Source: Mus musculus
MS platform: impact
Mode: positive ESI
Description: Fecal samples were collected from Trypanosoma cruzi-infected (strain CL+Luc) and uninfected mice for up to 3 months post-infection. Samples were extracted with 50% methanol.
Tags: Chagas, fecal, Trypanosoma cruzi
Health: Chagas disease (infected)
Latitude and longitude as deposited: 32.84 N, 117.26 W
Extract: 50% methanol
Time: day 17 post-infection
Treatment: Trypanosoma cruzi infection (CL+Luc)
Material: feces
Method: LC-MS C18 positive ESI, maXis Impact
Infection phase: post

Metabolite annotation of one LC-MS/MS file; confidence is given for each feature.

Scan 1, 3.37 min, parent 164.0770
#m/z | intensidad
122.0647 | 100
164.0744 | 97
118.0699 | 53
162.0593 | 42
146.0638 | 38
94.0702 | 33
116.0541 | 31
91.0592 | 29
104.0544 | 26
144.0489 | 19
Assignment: The ion is C6H14NO2S+. (p = 0.90).
Fragment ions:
  164.0744 = C6H14NO2S+ (precursor)
  146.0638 = C6H12NOS+ loss of H2O
  122.0647 = C4H12NOS+ loss of C2H2O
  118.0699 = C5H12NS+ loss of CH2O2
  116.0541 = C5H10NS+ loss of CH4O2
  104.0544 = C4H10NS+ loss of C2H4O2
  91.0592 = C4H11S+ loss of C2H3NO2

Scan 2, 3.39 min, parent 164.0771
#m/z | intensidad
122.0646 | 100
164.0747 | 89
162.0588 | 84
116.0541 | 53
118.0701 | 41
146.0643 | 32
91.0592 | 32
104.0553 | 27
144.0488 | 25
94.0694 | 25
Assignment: The ion is C6H14NO2S+. (p = 0.92).
Fragment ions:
  164.0747 = C6H14NO2S+ (precursor)
  146.0643 = C6H12NOS+ loss of H2O
  122.0646 = C4H12NOS+ loss of C2H2O
  118.0701 = C5H12NS+ loss of CH2O2
  116.0541 = C5H10NS+ loss of CH4O2
  91.0592 = C4H11S+ loss of C2H3NO2

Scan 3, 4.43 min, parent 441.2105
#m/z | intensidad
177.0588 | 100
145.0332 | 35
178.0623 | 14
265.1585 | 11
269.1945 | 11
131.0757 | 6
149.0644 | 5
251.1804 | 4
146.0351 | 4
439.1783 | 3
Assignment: Not annotated.

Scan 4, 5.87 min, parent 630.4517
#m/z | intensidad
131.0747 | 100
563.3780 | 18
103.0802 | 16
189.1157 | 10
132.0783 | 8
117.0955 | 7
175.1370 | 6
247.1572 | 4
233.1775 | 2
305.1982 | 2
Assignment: The ion is C30H64NO12+. (p = 0.98).
Fragment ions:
  563.3780 = C29H55O10+ loss of CH9NO2
  247.1572 = C12H23O5+

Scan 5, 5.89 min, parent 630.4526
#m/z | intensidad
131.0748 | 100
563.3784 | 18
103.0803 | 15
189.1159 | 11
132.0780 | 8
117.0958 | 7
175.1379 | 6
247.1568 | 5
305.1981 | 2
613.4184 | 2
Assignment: The ion is C30H64NO12+. (p = 0.98).
Fragment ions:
  563.3784 = C29H55O10+ loss of CH9NO2
  247.1568 = C12H23O5+
